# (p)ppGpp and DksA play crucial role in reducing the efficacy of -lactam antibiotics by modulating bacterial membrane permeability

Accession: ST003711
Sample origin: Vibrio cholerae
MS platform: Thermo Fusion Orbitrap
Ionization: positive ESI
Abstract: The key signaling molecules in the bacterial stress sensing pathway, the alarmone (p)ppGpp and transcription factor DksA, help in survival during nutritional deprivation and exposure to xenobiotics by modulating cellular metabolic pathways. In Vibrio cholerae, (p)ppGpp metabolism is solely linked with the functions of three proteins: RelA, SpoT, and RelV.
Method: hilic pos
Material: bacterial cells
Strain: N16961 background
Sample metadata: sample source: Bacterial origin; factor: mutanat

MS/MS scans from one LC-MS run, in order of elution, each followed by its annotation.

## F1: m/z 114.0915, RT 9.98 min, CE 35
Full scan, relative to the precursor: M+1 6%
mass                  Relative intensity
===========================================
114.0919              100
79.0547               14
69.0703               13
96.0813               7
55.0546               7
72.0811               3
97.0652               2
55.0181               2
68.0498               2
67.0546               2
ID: Ion formula C6H12NO+; adduct and structure open. Estimated probability 1.00.
Assigned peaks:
m/z 55.0181 C3H3O+ (C3H9N lost)
m/z 55.0546 C4H7+ (C2H5NO lost)
m/z 67.0546 C5H7+ (CH5NO lost)
m/z 68.0498 C4H6N+ (C2H6O lost)
m/z 69.0703 C5H9+ (CH3NO lost)
m/z 72.0811 C4H10N+ (C2H2O lost)
m/z 79.0547 C6H7+ (H2O + NH3 lost)
m/z 96.0813 C6H10N+ (H2O lost)
m/z 97.0652 C6H9O+ (NH3 lost)
m/z 114.0919 precursor

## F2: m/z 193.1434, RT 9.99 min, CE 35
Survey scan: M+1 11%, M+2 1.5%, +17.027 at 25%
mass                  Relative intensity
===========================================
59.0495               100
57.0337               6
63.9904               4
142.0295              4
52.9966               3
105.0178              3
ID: Ion formula C9H21O4+; adduct and structure open. Estimated probability 0.95.
Possible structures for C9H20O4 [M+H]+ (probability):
0.26 2-[2-(2-hydroxypropoxy)propoxy]propan-1-ol, CC(O)COC(C)COC(C)CO
0.04 CC(CO)OCCCOCCCO (in silico)
0.03 2-[2-(1-hydroxypropan-2-yloxy)propoxy]propan-1-ol, CC(CO)OCC(C)OC(C)CO
0.67 none of these
Assigned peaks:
m/z 57.0337 C3H5O+
m/z 59.0495 C3H7O+

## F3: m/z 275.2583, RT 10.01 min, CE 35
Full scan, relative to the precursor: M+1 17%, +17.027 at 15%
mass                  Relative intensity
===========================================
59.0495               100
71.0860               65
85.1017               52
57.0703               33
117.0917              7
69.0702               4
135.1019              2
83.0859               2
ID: Ion C16H35O3+, likely [M+H]+ of C16H34O3; structure open. Estimated probability 0.99.
Possible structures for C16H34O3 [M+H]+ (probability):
0.11 1-(1-decoxypropan-2-yloxy)propan-2-ol, CCCCCCCCCCOCC(C)OCC(C)O
0.08 CC(C)CCCC(C)CCOCC(C)OCC(C)O (in silico)
0.81 none of these
Assigned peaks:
m/z 57.0703 C4H9+
m/z 59.0495 C3H7O+
m/z 69.0702 C5H9+
m/z 71.0860 C5H11+
m/z 85.1017 C6H13+
m/z 117.0917 C6H13O2+

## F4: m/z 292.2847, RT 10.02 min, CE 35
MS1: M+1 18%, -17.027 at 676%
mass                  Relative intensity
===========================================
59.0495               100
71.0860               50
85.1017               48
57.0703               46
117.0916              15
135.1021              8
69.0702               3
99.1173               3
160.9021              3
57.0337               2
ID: Ion C16H38NO3+, likely [M+NH4]+ of C16H34O3; structure open. Estimated probability 0.95.
Assigned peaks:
m/z 57.0703 C4H9+
m/z 59.0495 C3H7O+
m/z 71.0860 C5H11+
m/z 85.1017 C6H13+
m/z 117.0916 C6H13O2+
m/z 135.1021 C6H15O3+

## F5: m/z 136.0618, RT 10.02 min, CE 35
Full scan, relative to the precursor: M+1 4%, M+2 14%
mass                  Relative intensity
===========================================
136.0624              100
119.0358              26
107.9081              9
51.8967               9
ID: Ion formula C5H6N5+; adduct and structure open. Estimated probability 1.00.
Assigned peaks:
m/z 119.0358 C5H3N4+ (NH3 lost)
m/z 136.0624 precursor

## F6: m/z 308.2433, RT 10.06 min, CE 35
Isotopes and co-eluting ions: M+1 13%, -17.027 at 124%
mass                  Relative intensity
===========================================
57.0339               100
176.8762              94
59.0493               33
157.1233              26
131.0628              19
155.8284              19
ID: Ion formula C15H34NO5+; adduct and structure open. Another ion of the same compound would help confirm this. Estimated probability 0.98.
Assigned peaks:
m/z 57.0339 C3H5O+
m/z 59.0493 C3H7O+
m/z 157.1233 C9H17O2+

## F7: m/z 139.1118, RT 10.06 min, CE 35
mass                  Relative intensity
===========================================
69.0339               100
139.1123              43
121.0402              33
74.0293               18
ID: Ion formula C9H15O+; adduct and structure open. Estimated probability 1.00.
Possible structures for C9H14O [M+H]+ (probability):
0.34 Isophorone, CC1=CC(=O)CC(C)(C)C1
0.66 none of these
Assigned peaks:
m/z 69.0339 C4H5O+ (C5H10 lost)
m/z 139.1123 precursor

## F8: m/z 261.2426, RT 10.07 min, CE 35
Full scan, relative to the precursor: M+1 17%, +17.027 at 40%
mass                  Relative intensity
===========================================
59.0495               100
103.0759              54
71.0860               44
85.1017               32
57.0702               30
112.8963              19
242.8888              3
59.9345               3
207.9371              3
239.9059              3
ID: Ion C15H33O3+, likely [M+H]+ of C15H32O3; structure open. Class: Organooxygen compounds. Estimated probability 0.97.
Possible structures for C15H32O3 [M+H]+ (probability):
0.45 1-[2-(2-methoxyethoxy)ethoxy]decane, CCCCCCCCCCOCCOCCOC
0.55 none of these
Assigned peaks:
m/z 57.0702 C4H9+
m/z 59.0495 C3H7O+
m/z 71.0860 C5H11+
m/z 85.1017 C6H13+
m/z 103.0759 C5H11O2+

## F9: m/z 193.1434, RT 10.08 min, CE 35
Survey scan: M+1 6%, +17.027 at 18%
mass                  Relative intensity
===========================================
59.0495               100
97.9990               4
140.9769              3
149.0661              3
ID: Ion formula C9H21O4+; adduct and structure open. Estimated probability 0.92.
Assigned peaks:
m/z 59.0495 C3H7O+

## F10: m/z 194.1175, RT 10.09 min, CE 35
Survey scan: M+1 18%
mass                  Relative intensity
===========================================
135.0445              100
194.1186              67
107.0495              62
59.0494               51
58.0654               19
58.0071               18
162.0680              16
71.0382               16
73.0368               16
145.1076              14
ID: Ion formula C11H16NO2+; adduct and structure open. Estimated probability 1.00.
Possible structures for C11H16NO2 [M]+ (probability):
0.21 (4-carboxyphenyl)methyl-trimethylazanium, C[N+](C)(C)Cc1ccc(C(=O)O)cc1
0.79 none of these
Assigned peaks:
m/z 58.0654 C3H8N+
m/z 59.0494 C3H7O+
m/z 107.0495 C7H7O+ (C4H9NO lost)
m/z 135.0445 C8H7O2+ (C3H9N lost)
m/z 162.0680 C10H10O2+•
m/z 194.1186 precursor

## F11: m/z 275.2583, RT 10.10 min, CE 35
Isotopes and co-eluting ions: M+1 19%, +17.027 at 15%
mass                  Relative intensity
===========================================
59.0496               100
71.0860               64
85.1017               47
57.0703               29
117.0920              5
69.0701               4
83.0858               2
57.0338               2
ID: Ion C16H35O3+, likely [M+H]+ of C16H34O3; structure open. Estimated probability 0.99.
Possible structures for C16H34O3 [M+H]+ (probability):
0.11 1-(1-decoxypropan-2-yloxy)propan-2-ol, CCCCCCCCCCOCC(C)OCC(C)O
0.08 CC(C)CCCC(C)CCOCC(C)OCC(C)O (in silico)
0.81 none of these
Assigned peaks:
m/z 57.0703 C4H9+
m/z 59.0496 C3H7O+
m/z 71.0860 C5H11+
m/z 85.1017 C6H13+
m/z 117.0920 C6H13O2+

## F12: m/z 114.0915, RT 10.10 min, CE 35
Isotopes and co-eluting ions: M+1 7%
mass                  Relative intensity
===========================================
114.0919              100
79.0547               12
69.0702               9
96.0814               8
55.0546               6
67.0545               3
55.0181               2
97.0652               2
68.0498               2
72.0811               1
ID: Ion formula C6H12NO+; adduct and structure open. Estimated probability 1.00.
Assigned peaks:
m/z 55.0181 C3H3O+ (C3H9N lost)
m/z 55.0546 C4H7+ (C2H5NO lost)
m/z 67.0545 C5H7+ (CH5NO lost)
m/z 68.0498 C4H6N+ (C2H6O lost)
m/z 69.0702 C5H9+ (CH3NO lost)
m/z 72.0811 C4H10N+ (C2H2O lost)
m/z 79.0547 C6H7+ (H2O + NH3 lost)
m/z 96.0814 C6H10N+ (H2O lost)
m/z 97.0652 C6H9O+ (NH3 lost)
m/z 114.0919 precursor

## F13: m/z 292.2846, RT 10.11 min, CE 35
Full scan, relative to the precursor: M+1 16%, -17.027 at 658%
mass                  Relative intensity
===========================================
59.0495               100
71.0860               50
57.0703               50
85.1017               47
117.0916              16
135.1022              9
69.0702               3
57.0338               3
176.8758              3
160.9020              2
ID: Ion C16H38NO3+, likely [M+NH4]+ of C16H34O3; structure open. Estimated probability 0.95.
Assigned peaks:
m/z 57.0703 C4H9+
m/z 59.0495 C3H7O+
m/z 71.0860 C5H11+
m/z 85.1017 C6H13+
m/z 117.0916 C6H13O2+
m/z 135.1022 C6H15O3+

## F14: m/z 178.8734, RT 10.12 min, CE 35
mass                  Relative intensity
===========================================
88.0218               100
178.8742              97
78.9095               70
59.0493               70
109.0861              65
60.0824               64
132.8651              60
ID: No confident match or formula.

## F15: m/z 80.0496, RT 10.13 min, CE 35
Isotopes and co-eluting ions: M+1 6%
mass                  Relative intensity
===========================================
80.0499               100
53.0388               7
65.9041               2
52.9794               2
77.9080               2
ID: Ion formula C5H6N+; adduct and structure open. Estimated probability 1.00.
Assigned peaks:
m/z 53.0388 C4H5+ (HCN lost)
m/z 80.0499 precursor

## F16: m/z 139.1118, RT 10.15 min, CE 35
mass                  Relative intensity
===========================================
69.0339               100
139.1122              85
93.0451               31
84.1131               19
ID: Ion formula C9H15O+; adduct and structure open. Estimated probability 1.00.
Possible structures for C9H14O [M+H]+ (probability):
0.34 Isophorone, CC1=CC(=O)CC(C)(C)C1
0.66 none of these
Assigned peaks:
m/z 69.0339 C4H5O+ (C5H10 lost)
m/z 139.1122 precursor

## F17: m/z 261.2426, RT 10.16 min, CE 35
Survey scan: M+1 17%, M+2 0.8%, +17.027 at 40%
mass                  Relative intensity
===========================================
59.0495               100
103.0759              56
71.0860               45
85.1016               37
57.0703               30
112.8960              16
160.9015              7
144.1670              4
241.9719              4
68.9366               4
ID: Ion C15H33O3+, likely [M+H]+ of C15H32O3; structure open. Class: Organooxygen compounds. Estimated probability 0.97.
Possible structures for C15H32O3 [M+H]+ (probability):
0.45 1-[2-(2-methoxyethoxy)ethoxy]decane, CCCCCCCCCCOCCOCCOC
0.55 none of these
Assigned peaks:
m/z 57.0703 C4H9+
m/z 59.0495 C3H7O+
m/z 71.0860 C5H11+
m/z 85.1016 C6H13+
m/z 103.0759 C5H11O2+

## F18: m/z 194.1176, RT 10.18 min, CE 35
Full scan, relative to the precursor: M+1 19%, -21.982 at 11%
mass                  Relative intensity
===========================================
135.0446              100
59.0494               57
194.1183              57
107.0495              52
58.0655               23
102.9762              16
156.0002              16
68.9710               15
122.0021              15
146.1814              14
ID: Ion formula C11H16NO2+; adduct and structure open. Estimated probability 1.00.
Possible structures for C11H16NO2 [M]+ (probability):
0.21 (4-carboxyphenyl)methyl-trimethylazanium, C[N+](C)(C)Cc1ccc(C(=O)O)cc1
0.79 none of these
Assigned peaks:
m/z 58.0655 C3H8N+
m/z 59.0494 C3H7O+
m/z 107.0495 C7H7O+ (C4H9NO lost)
m/z 135.0446 C8H7O2+ (C3H9N lost)
m/z 194.1183 precursor

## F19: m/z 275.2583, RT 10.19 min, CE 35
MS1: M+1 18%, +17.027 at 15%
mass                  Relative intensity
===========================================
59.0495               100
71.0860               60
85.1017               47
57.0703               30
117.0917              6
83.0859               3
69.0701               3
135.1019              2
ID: Ion C16H35O3+, likely [M+H]+ of C16H34O3; structure open. Estimated probability 0.99.
Possible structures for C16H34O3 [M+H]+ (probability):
0.11 1-(1-decoxypropan-2-yloxy)propan-2-ol, CCCCCCCCCCOCC(C)OCC(C)O
0.08 CC(C)CCCC(C)CCOCC(C)OCC(C)O (in silico)
0.81 none of these
Assigned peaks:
m/z 57.0703 C4H9+
m/z 59.0495 C3H7O+
m/z 71.0860 C5H11+
m/z 85.1017 C6H13+
m/z 117.0917 C6H13O2+

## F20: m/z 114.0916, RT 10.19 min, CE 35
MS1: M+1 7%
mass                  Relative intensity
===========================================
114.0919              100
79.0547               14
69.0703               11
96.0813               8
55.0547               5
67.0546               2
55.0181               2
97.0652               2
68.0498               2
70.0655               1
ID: Ion formula C6H12NO+; adduct and structure open. Estimated probability 1.00.
Assigned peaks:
m/z 55.0181 C3H3O+ (C3H9N lost)
m/z 55.0547 C4H7+ (C2H5NO lost)
m/z 67.0546 C5H7+ (CH5NO lost)
m/z 68.0498 C4H6N+ (C2H6O lost)
m/z 69.0703 C5H9+ (CH3NO lost)
m/z 70.0655 C4H8N+ (C2H4O lost)
m/z 79.0547 C6H7+ (H2O + NH3 lost)
m/z 96.0813 C6H10N+ (H2O lost)
m/z 97.0652 C6H9O+ (NH3 lost)
m/z 114.0919 precursor

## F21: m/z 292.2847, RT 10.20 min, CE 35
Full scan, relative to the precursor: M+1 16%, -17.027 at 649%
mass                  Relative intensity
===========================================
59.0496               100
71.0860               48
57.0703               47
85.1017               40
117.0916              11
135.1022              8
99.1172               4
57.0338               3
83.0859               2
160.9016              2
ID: Ion C16H38NO3+, likely [M+NH4]+ of C16H34O3; structure open. Estimated probability 0.95.
Assigned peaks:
m/z 57.0703 C4H9+
m/z 59.0496 C3H7O+
m/z 71.0860 C5H11+
m/z 85.1017 C6H13+
m/z 99.1172 C7H15+
m/z 117.0916 C6H13O2+
m/z 135.1022 C6H15O3+

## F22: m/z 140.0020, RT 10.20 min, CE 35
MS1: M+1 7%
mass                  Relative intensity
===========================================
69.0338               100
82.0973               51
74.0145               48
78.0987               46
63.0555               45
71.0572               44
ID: No confident match or formula.

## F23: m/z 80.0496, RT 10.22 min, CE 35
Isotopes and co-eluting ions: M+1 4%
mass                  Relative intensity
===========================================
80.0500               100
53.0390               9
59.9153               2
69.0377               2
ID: Ion formula C5H6N+; adduct and structure open. Estimated probability 1.00.
Assigned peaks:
m/z 53.0390 C4H5+ (HCN lost)
m/z 80.0500 precursor

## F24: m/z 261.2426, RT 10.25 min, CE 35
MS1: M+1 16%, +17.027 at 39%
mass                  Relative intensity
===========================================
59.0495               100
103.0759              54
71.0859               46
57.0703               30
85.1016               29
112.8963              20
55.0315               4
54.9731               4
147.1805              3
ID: Ion C15H33O3+, likely [M+H]+ of C15H32O3; structure open. Class: Organooxygen compounds. Estimated probability 0.97.
Possible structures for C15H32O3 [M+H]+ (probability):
0.45 1-[2-(2-methoxyethoxy)ethoxy]decane, CCCCCCCCCCOCCOCCOC
0.55 none of these
Assigned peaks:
m/z 57.0703 C4H9+
m/z 59.0495 C3H7O+
m/z 71.0859 C5H11+
m/z 85.1016 C6H13+
m/z 103.0759 C5H11O2+

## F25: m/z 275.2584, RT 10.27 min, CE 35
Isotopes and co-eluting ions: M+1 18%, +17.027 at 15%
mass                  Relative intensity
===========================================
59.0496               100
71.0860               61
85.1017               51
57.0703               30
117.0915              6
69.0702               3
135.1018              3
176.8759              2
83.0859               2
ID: Ion C16H35O3+, likely [M+H]+ of C16H34O3; structure open. Estimated probability 0.99.
Possible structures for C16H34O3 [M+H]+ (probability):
0.11 1-(1-decoxypropan-2-yloxy)propan-2-ol, CCCCCCCCCCOCC(C)OCC(C)O
0.08 CC(C)CCCC(C)CCOCC(C)OCC(C)O (in silico)
0.81 none of these
Assigned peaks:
m/z 57.0703 C4H9+
m/z 59.0496 C3H7O+
m/z 71.0860 C5H11+
m/z 85.1017 C6H13+
m/z 117.0915 C6H13O2+

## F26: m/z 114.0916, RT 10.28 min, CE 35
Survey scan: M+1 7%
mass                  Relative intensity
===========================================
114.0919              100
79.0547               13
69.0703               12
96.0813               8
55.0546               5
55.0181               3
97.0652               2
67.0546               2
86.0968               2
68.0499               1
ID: Ion formula C6H12NO+; adduct and structure open. Estimated probability 1.00.
Assigned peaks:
m/z 55.0181 C3H3O+ (C3H9N lost)
m/z 55.0546 C4H7+ (C2H5NO lost)
m/z 67.0546 C5H7+ (CH5NO lost)
m/z 68.0499 C4H6N+ (C2H6O lost)
m/z 69.0703 C5H9+ (CH3NO lost)
m/z 79.0547 C6H7+ (H2O + NH3 lost)
m/z 86.0968 C5H12N+ (CO lost)
m/z 96.0813 C6H10N+ (H2O lost)
m/z 97.0652 C6H9O+ (NH3 lost)
m/z 114.0919 precursor

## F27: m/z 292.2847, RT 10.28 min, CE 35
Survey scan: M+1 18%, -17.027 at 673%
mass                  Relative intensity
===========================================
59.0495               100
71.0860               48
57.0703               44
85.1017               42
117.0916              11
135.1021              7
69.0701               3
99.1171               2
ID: Ion C16H38NO3+, likely [M+NH4]+ of C16H34O3; structure open. Estimated probability 0.95.
Assigned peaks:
m/z 57.0703 C4H9+
m/z 59.0495 C3H7O+
m/z 71.0860 C5H11+
m/z 85.1017 C6H13+
m/z 117.0916 C6H13O2+
m/z 135.1021 C6H15O3+

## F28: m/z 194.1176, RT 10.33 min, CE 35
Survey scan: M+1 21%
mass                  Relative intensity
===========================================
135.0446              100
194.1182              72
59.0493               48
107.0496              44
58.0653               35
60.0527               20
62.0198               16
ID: Ion formula C11H16NO2+; adduct and structure open. Estimated probability 1.00.
Possible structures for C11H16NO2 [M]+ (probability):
0.36 (4-carboxyphenyl)methyl-trimethylazanium, C[N+](C)(C)Cc1ccc(C(=O)O)cc1
0.64 none of these
Assigned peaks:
m/z 58.0653 C3H8N+
m/z 59.0493 C3H7O+
m/z 107.0496 C7H7O+ (C4H9NO lost)
m/z 135.0446 C8H7O2+ (C3H9N lost)
m/z 194.1182 precursor

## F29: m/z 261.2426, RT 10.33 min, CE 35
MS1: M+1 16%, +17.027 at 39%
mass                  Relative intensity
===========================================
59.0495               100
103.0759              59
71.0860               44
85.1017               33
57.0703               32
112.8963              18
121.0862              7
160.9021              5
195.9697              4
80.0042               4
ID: Ion C15H33O3+, likely [M+H]+ of C15H32O3; structure open. Class: Organooxygen compounds. Estimated probability 0.97.
Possible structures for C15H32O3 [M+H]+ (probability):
0.45 1-[2-(2-methoxyethoxy)ethoxy]decane, CCCCCCCCCCOCCOCCOC
0.55 none of these
Assigned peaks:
m/z 57.0703 C4H9+
m/z 59.0495 C3H7O+
m/z 71.0860 C5H11+
m/z 85.1017 C6H13+
m/z 103.0759 C5H11O2+
m/z 121.0862 C5H13O3+

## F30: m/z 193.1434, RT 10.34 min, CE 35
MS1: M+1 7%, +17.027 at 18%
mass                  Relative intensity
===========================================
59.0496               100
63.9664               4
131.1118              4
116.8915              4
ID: Ion formula C9H21O4+; adduct and structure open. Estimated probability 0.97.
Assigned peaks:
m/z 59.0496 C3H7O+
